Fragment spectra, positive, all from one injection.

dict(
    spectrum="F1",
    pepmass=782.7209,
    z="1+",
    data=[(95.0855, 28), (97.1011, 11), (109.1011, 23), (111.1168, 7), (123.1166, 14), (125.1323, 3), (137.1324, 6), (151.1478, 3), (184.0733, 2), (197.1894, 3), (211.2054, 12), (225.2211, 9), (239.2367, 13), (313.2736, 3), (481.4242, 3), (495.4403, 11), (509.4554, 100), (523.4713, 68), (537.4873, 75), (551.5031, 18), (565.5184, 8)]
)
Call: Level 3: TG 45:0 | C48H92O6 | [M+NH4]+. It comes off at 70.2 min.
Peaks:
95.0855 C7H11+
97.1011 C7H13+
109.1011 C8H13+
111.1168 C8H15+
123.1166 C9H15+
137.1324 C10H17+
211.2054 C14H27O+
225.2211 C15H29O+
239.2367 C16H31O+
495.4403 C31H59O4+
509.4554 C32H61O4+
523.4713 C33H63O4+
537.4873 C34H65O4+
551.5031 C35H67O4+
565.5184 C36H69O4+

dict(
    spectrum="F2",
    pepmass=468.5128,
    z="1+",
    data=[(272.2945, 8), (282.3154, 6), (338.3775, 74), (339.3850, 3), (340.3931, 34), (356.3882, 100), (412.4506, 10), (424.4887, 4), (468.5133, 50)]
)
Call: C31H66NO+; most likely C31H66NO as [M]+. No structure assigned. Confidence 0.84. It comes off at 70.3 min.
Peaks:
272.2945 C17H38NO+
282.3154 C19H40N+
338.3775 C23H48N+
340.3931 C23H50N+
356.3882 C23H50NO+
412.4506 C27H58NO+ (C4H8 lost)
468.5133 precursor

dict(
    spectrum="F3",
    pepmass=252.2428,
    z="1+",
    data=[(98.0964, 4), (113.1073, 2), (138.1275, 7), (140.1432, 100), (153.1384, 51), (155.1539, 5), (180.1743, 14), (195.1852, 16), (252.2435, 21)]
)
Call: C15H30N3+; most likely C15H29N3 as [M+H]+. No structure assigned. Confidence 0.98. It comes off at 70.3 min.
Peaks:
98.0964 C6H12N+
138.1275 C9H16N+
140.1432 C9H18N+
153.1384 C9H17N2+ (C6H13N lost)
155.1539 C9H19N2+ (C6H11N lost)
180.1743 C12H22N+ (C3H8N2 lost)
195.1852 C12H23N2+ (C3H7N lost)
252.2435 precursor

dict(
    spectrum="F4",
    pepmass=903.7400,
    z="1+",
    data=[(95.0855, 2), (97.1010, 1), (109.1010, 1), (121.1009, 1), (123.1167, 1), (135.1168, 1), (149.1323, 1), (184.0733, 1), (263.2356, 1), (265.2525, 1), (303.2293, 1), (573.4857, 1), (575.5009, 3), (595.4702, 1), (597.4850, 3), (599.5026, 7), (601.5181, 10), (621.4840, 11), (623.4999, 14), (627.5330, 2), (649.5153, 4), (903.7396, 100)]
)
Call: C57H100NaO6+; most likely C57H100O6 as [M+Na]+. No structure assigned. Likely class: Glycerolipids. Confidence 0.93. It comes off at 70.4 min.
Peaks:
95.0855 C7H11+
97.1010 C7H13+
109.1010 C8H13+
121.1009 C9H13+
123.1167 C9H15+
135.1168 C10H15+
265.2525 C18H33O+
303.2293 C18H32NaO2+
903.7396 precursor

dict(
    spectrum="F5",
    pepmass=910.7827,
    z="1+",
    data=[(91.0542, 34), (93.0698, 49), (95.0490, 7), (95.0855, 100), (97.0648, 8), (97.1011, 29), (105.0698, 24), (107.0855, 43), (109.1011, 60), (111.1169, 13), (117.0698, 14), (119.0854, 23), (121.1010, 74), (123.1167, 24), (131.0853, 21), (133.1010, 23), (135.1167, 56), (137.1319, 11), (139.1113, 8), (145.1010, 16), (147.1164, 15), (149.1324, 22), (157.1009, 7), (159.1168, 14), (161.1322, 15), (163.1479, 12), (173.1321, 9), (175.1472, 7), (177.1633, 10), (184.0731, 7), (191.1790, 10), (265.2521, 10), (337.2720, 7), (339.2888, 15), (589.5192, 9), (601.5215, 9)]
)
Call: C58H104NO6+; most likely C58H100O6 as [M+NH4]+. No structure assigned. Confidence 0.97. It comes off at 70.5 min.
Peaks:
91.0542 C7H7+
93.0698 C7H9+
95.0490 C6H7O+
95.0855 C7H11+
97.0648 C6H9O+
97.1011 C7H13+
105.0698 C8H9+
107.0855 C8H11+
109.1011 C8H13+
111.1169 C8H15+
117.0698 C9H9+
119.0854 C9H11+
121.1010 C9H13+
123.1167 C9H15+
131.0853 C10H11+
133.1010 C10H13+
135.1167 C10H15+
137.1319 C10H17+
139.1113 C9H15O+
145.1010 C11H13+
147.1164 C11H15+
149.1324 C11H17+
157.1009 C12H13+
159.1168 C12H15+
161.1322 C12H17+
163.1479 C12H19+
173.1321 C13H17+
175.1472 C13H19+
177.1633 C13H21+
191.1790 C14H23+
265.2521 C18H33O+
337.2720 C21H37O3+
339.2888 C21H39O3+
589.5192 C38H69O4+
601.5215 C39H69O4+

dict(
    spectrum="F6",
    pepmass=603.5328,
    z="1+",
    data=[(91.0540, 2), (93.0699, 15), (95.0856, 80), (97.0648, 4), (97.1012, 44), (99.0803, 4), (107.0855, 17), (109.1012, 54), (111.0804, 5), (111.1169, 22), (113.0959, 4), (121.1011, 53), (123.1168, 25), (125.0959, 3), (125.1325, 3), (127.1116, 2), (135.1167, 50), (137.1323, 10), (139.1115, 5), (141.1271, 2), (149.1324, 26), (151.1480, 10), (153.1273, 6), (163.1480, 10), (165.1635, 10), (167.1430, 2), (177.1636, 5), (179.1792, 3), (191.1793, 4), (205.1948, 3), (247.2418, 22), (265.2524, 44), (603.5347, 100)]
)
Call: The ion is C39H71O4+. Confidence 1.00. It comes off at 70.5 min.
Peaks:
93.0699 C7H9+
95.0856 C7H11+
97.0648 C6H9O+
97.1012 C7H13+
99.0803 C6H11O+
107.0855 C8H11+
109.1012 C8H13+
111.0804 C7H11O+
111.1169 C8H15+
113.0959 C7H13O+
121.1011 C9H13+
123.1168 C9H15+
125.1325 C9H17+
135.1167 C10H15+
137.1323 C10H17+
139.1115 C9H15O+
149.1324 C11H17+
151.1480 C11H19+
153.1273 C10H17O+
163.1480 C12H19+
165.1635 C12H21+
177.1636 C13H21+
191.1793 C14H23+
247.2418 C18H31+
265.2524 C18H33O+
603.5347 precursor

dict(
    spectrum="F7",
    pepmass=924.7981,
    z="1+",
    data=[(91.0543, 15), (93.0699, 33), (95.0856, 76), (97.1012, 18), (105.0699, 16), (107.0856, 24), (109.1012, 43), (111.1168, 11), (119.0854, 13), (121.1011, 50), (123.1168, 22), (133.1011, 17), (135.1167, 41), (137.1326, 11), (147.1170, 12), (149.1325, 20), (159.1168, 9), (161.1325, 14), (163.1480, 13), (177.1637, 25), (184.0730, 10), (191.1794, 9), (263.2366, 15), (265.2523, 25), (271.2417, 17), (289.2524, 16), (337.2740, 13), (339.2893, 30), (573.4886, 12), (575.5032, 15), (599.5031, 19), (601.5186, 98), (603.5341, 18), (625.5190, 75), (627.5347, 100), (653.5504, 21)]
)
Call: Lipid: TG 56:6 (C59H102O6, [M+NH4]+). It comes off at 70.6 min.
Peaks:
91.0543 C7H7+
93.0699 C7H9+
95.0856 C7H11+
97.1012 C7H13+
105.0699 C8H9+
107.0856 C8H11+
109.1012 C8H13+
111.1168 C8H15+
119.0854 C9H11+
121.1011 C9H13+
123.1168 C9H15+
133.1011 C10H13+
135.1167 C10H15+
137.1326 C10H17+
147.1170 C11H15+
149.1325 C11H17+
159.1168 C12H15+
161.1325 C12H17+
163.1480 C12H19+
177.1637 C13H21+
191.1794 C14H23+
263.2366 C18H31O+
265.2523 C18H33O+
271.2417 C20H31+
289.2524 C20H33O+
337.2740 C21H37O3+
339.2893 C21H39O3+
573.4886 C37H65O4+
575.5032 C37H67O4+
599.5031 C39H67O4+
601.5186 C39H69O4+
603.5341 C39H71O4+
625.5190 C41H69O4+
627.5347 C41H71O4+
653.5504 C43H73O4+

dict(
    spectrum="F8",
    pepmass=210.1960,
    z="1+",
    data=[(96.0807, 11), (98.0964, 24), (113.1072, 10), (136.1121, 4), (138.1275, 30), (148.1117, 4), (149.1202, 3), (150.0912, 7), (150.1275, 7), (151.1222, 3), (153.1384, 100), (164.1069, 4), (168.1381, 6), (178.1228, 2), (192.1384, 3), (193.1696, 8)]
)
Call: C12H24N3+; most likely C12H23N3 as [M+H]+. No structure assigned. Confidence 0.85. It comes off at 70.7 min.
Peaks:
96.0807 C6H10N+
98.0964 C6H12N+
113.1072 C6H13N2+ (C6H11N lost)
136.1121 C9H14N+ (C3H10N2 lost)
138.1275 C9H16N+ (C3H8N2 lost)
150.1275 C10H16N+ (C2H8N2 lost)
153.1384 C9H17N2+ (C3H7N lost)
193.1696 C12H21N2+ (NH3 lost)

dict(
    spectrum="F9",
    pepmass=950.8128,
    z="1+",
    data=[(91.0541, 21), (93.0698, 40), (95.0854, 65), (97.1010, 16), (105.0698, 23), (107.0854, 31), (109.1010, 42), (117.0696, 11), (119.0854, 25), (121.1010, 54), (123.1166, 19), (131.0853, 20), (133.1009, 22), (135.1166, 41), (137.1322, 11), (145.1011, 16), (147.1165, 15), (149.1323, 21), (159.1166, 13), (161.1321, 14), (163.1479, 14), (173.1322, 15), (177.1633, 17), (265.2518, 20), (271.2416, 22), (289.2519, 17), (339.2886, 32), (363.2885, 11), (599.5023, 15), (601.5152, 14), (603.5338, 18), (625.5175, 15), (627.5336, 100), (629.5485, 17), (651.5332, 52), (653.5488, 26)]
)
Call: [M+NH4]+ of TG 58:7, C61H104O6 (rule-based lipid annotation). It comes off at 70.8 min.
Peaks:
91.0541 C7H7+
93.0698 C7H9+
95.0854 C7H11+
97.1010 C7H13+
105.0698 C8H9+
107.0854 C8H11+
109.1010 C8H13+
117.0696 C9H9+
119.0854 C9H11+
121.1010 C9H13+
123.1166 C9H15+
131.0853 C10H11+
133.1009 C10H13+
135.1166 C10H15+
137.1322 C10H17+
145.1011 C11H13+
147.1165 C11H15+
149.1323 C11H17+
159.1166 C12H15+
161.1321 C12H17+
163.1479 C12H19+
173.1322 C13H17+
177.1633 C13H21+
265.2518 C18H33O+
271.2416 C20H31+
289.2519 C20H33O+
339.2886 C21H39O3+
363.2885 C23H39O3+
599.5023 C39H67O4+
601.5152 C39H69O4+
603.5338 C39H71O4+
625.5175 C41H69O4+
627.5336 C41H71O4+
629.5485 C41H73O4+
651.5332 C43H71O4+
653.5488 C43H73O4+

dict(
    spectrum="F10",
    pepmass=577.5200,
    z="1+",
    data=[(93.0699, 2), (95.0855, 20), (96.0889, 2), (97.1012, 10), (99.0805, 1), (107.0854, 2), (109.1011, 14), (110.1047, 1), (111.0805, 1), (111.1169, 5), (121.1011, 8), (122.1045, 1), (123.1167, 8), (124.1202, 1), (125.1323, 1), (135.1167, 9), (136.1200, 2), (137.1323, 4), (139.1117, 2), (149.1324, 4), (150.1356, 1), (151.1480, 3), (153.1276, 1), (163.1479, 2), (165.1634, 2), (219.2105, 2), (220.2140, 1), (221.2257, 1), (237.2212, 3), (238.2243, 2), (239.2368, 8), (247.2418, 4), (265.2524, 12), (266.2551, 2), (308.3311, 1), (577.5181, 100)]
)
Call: The ion is C37H69O4+. Confidence 1.00. It comes off at 70.9 min.
Peaks:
93.0699 C7H9+
95.0855 C7H11+
97.1012 C7H13+
99.0805 C6H11O+
107.0854 C8H11+
109.1011 C8H13+
111.0805 C7H11O+
111.1169 C8H15+
121.1011 C9H13+
123.1167 C9H15+
125.1323 C9H17+
135.1167 C10H15+
137.1323 C10H17+
139.1117 C9H15O+
149.1324 C11H17+
151.1480 C11H19+
153.1276 C10H17O+
163.1479 C12H19+
165.1634 C12H21+
219.2105 C16H27+
221.2257 C16H29+
237.2212 C16H29O+
239.2368 C16H31O+
247.2418 C18H31+
265.2524 C18H33O+
577.5181 precursor

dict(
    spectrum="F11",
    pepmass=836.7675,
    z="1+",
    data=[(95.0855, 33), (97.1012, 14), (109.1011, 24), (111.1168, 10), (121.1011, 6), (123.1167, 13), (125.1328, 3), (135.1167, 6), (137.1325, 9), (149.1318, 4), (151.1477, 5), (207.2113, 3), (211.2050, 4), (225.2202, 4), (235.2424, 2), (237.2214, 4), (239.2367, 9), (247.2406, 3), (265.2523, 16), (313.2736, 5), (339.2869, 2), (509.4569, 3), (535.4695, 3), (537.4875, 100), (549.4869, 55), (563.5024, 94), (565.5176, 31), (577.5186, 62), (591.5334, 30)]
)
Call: triacylglycerol; TG 49:1; C52H98O6; [M+NH4]+. It comes off at 70.9 min.
Peaks:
95.0855 C7H11+
97.1012 C7H13+
109.1011 C8H13+
111.1168 C8H15+
121.1011 C9H13+
123.1167 C9H15+
135.1167 C10H15+
137.1325 C10H17+
151.1477 C11H19+
237.2214 C16H29O+
239.2367 C16H31O+
265.2523 C18H33O+
313.2736 C19H37O3+
537.4875 C34H65O4+
549.4869 C35H65O4+
563.5024 C36H67O4+
565.5176 C36H69O4+
577.5186 C37H69O4+
591.5334 C38H71O4+

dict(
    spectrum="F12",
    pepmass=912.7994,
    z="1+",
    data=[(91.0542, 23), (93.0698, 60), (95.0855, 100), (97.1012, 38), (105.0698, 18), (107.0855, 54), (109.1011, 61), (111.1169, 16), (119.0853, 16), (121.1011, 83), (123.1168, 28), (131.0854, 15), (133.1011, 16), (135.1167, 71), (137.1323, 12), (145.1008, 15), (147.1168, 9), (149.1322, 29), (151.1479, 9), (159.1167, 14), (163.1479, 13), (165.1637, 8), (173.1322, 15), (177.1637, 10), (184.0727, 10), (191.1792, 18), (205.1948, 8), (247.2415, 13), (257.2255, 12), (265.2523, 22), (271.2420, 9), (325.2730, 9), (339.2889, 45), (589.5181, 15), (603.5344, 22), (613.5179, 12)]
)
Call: Level 3: TG 55:5 | C58H102O6 | [M+NH4]+. It comes off at 70.9 min.
Peaks:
91.0542 C7H7+
93.0698 C7H9+
95.0855 C7H11+
97.1012 C7H13+
105.0698 C8H9+
107.0855 C8H11+
109.1011 C8H13+
111.1169 C8H15+
119.0853 C9H11+
121.1011 C9H13+
123.1168 C9H15+
131.0854 C10H11+
133.1011 C10H13+
135.1167 C10H15+
137.1323 C10H17+
145.1008 C11H13+
147.1168 C11H15+
149.1322 C11H17+
151.1479 C11H19+
159.1167 C12H15+
163.1479 C12H19+
165.1637 C12H21+
173.1322 C13H17+
177.1637 C13H21+
191.1792 C14H23+
205.1948 C15H25+
247.2415 C18H31+
257.2255 C19H29+
265.2523 C18H33O+
271.2420 C20H31+
325.2730 C20H37O3+
339.2889 C21H39O3+
589.5181 C38H69O4+
603.5344 C39H71O4+
613.5179 C40H69O4+

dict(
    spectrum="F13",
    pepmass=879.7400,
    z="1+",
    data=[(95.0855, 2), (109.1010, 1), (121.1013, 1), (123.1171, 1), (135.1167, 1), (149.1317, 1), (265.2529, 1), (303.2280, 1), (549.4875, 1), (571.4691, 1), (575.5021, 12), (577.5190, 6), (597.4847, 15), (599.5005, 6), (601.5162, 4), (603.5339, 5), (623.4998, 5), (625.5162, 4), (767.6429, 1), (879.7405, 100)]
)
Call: C55H100NaO6+; most likely C55H100O6 as [M+Na]+. No structure assigned. Likely class: Glycerolipids. Confidence 0.98. It comes off at 71.0 min.
Peaks:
95.0855 C7H11+
109.1010 C8H13+
121.1013 C9H13+
149.1317 C11H17+
265.2529 C18H33O+
623.4998 C39H68NaO4+
879.7405 precursor

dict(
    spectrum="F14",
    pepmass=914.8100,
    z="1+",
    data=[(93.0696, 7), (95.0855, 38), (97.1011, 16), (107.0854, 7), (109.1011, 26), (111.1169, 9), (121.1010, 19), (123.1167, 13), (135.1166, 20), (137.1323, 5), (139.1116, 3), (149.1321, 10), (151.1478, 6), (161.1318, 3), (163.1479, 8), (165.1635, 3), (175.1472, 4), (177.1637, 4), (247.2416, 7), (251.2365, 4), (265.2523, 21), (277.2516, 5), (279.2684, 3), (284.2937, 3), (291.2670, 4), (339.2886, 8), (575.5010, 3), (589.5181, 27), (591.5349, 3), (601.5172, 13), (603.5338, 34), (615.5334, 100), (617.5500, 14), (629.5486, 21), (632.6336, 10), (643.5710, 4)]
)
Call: triacylglycerol; TG 55:4; C58H104O6; [M+NH4]+. It comes off at 71.2 min.
Peaks:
93.0696 C7H9+
95.0855 C7H11+
97.1011 C7H13+
107.0854 C8H11+
109.1011 C8H13+
111.1169 C8H15+
121.1010 C9H13+
123.1167 C9H15+
135.1166 C10H15+
137.1323 C10H17+
149.1321 C11H17+
151.1478 C11H19+
163.1479 C12H19+
177.1637 C13H21+
247.2416 C18H31+
251.2365 C17H31O+
265.2523 C18H33O+
277.2516 C19H33O+
339.2886 C21H39O3+
589.5181 C38H69O4+
601.5172 C39H69O4+
603.5338 C39H71O4+
615.5334 C40H71O4+
617.5500 C40H73O4+
629.5486 C41H73O4+
632.6336 C42H82NO2+

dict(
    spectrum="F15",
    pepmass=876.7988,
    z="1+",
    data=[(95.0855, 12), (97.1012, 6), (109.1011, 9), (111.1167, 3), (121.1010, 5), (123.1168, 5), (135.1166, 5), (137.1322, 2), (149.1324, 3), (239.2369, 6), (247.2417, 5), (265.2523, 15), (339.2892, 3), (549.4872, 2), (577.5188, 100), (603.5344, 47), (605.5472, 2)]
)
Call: [M+NH4]+ of TG 52:2, C55H102O6 (rule-based lipid annotation). Only the total of carbons and double bonds is known. It comes off at 71.4 min.
Peaks:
95.0855 C7H11+
97.1012 C7H13+
109.1011 C8H13+
121.1010 C9H13+
123.1168 C9H15+
135.1166 C10H15+
239.2369 C16H31O+
247.2417 C18H31+
265.2523 C18H33O+
577.5188 C37H69O4+
603.5344 C39H71O4+

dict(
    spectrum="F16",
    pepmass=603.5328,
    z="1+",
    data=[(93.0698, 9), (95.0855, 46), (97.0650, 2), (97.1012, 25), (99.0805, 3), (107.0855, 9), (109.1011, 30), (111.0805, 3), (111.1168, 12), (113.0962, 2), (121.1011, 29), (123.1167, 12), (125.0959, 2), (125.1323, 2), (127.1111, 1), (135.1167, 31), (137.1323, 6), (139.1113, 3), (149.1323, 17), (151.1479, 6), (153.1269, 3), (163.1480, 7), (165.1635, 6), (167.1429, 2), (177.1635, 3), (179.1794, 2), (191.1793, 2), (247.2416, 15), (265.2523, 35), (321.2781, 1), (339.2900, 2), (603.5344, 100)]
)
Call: C39H71O4+; most likely C39H72O5 as [M+H-H2O]+. No structure assigned. Confidence 0.96. It comes off at 71.5 min.
Peaks:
93.0698 C7H9+
95.0855 C7H11+
97.1012 C7H13+
99.0805 C6H11O+
107.0855 C8H11+
109.1011 C8H13+
111.0805 C7H11O+
111.1168 C8H15+
113.0962 C7H13O+
121.1011 C9H13+
123.1167 C9H15+
125.1323 C9H17+
135.1167 C10H15+
137.1323 C10H17+
139.1113 C9H15O+
149.1323 C11H17+
151.1479 C11H19+
153.1269 C10H17O+
163.1480 C12H19+
165.1635 C12H21+
177.1635 C13H21+
191.1793 C14H23+
247.2416 C18H31+
265.2523 C18H33O+
339.2900 C21H39O3+
603.5344 precursor

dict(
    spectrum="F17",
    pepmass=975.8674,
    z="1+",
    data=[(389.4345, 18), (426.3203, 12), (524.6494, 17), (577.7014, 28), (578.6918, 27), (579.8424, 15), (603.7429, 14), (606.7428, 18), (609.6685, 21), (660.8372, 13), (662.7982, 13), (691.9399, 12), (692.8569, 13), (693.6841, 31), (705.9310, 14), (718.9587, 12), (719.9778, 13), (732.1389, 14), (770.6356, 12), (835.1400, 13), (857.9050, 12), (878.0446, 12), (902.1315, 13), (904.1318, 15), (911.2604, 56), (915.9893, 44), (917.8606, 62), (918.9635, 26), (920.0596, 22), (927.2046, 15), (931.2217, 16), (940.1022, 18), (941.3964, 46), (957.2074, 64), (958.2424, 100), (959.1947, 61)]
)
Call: No annotation. It comes off at 71.6 min.

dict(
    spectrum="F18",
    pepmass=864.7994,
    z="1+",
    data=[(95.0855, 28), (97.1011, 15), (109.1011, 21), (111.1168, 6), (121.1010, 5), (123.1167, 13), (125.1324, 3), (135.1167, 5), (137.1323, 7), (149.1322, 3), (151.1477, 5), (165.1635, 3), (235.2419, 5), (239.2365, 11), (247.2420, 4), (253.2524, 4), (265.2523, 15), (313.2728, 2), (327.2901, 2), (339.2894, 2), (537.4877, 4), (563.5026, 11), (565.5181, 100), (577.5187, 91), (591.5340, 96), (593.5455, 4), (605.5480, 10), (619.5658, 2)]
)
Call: [M+NH4]+ of TG 51:1, C54H102O6 (rule-based lipid annotation). Sum composition; the individual chains are not resolved. It comes off at 71.7 min.
Peaks:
95.0855 C7H11+
97.1011 C7H13+
109.1011 C8H13+
111.1168 C8H15+
121.1010 C9H13+
123.1167 C9H15+
135.1167 C10H15+
137.1323 C10H17+
151.1477 C11H19+
235.2419 C17H31+
239.2365 C16H31O+
265.2523 C18H33O+
537.4877 C34H65O4+
563.5026 C36H67O4+
565.5181 C36H69O4+
577.5187 C37H69O4+
591.5340 C38H71O4+
605.5480 C39H73O4+

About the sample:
Organism: Homo sapiens
Instrument: LTQ Orbitrap Velos
Method: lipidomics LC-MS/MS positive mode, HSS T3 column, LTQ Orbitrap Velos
Time: 0 h
Treatment: icMERS-CoV infection
Material: primary human airway epithelial cells
Study: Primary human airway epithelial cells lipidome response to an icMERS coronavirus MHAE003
